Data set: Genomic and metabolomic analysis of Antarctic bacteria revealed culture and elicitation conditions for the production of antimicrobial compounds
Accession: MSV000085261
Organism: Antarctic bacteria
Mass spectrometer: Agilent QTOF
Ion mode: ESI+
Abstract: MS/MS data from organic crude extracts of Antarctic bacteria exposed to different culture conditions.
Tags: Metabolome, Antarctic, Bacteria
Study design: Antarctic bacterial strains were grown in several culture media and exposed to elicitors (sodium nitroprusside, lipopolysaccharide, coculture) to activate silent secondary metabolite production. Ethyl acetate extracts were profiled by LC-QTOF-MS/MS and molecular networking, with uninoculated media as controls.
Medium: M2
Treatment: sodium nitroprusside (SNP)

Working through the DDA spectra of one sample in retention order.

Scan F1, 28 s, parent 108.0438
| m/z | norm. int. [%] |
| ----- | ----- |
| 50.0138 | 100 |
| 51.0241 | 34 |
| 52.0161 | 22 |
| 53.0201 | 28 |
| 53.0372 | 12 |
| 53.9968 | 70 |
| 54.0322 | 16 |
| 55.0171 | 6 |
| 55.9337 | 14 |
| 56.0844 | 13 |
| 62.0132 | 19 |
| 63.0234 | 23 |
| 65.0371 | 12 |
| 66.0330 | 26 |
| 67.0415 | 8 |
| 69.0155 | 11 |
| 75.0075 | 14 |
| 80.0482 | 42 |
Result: Likely formula C6H5NO ([M+H]+, ion C6H6NO+).
Structure candidates for C6H5NO [M+H]+, most likely first: 5-methylidenepyridin-2-one, C=C1C=CC(=O)N=C1: 4%; 2-methylidenepyridin-3-one, C=C1N=CC=CC1=O: 3%; 6-iminocyclohexa-2,4-dienone, N=C1C=CC=CC1=O: 3%; none of these: 90%
Peak formulas, by exact mass: 51.0241 = C4H3+ loss of C2H3NO; 53.0372 = C4H5+ loss of C2HNO; 53.9968 = C2NO+ loss of C4H6; 54.0322 = C3H4N+ loss of C3H2O; 55.0171 = C3H3O+ loss of C3H3N; 63.0234 = C5H3+ loss of CH3NO; 65.0371 = C5H5+ loss of HNCO; 66.0330 = C4H4N+ loss of C2H2O; 80.0482 = C5H6N+ loss of CO

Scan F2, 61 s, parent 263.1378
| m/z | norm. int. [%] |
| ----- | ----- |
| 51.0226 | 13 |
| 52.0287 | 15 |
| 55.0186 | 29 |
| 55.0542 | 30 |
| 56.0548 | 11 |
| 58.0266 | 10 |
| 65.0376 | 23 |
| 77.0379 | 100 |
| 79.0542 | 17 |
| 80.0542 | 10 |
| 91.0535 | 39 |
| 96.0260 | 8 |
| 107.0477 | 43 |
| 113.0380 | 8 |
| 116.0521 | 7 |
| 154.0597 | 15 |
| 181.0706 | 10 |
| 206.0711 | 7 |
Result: Likely formula C14H18N2O3 ([M+H]+, ion C14H19N2O3+).
Peak formulas, by exact mass: 51.0226 = C4H3+; 55.0186 = C3H3O+; 55.0542 = C4H7+; 65.0376 = C5H5+; 77.0379 = C6H5+; 79.0542 = C6H7+; 91.0535 = C7H7+; 107.0477 = C7H7O+; 113.0380 = C9H5+

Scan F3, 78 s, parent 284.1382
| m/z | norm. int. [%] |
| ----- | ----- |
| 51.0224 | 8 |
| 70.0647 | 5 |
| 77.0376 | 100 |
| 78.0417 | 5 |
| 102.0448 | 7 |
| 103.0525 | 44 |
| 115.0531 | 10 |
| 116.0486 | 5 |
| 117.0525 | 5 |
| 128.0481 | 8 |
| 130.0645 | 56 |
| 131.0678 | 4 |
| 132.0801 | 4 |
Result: [M+H]+ of C16H17N3O2. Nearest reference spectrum cyclo(L-Trp-L-Pro), O=C1C(Cc2c[nH]c3ccccc23)NC(=O)C2CCCN12; the fit is partial, so an isomer is as likely. Compound class: Organic acids and derivatives > Carboxylic acids and derivatives.
Peak formulas, by exact mass: 51.0224 = C4H3+; 70.0647 = C4H8N+; 77.0376 = C6H5+; 103.0525 = C8H7+; 115.0531 = C9H7+; 128.0481 = C9H6N+; 130.0645 = C9H8N+; 132.0801 = C9H10N+
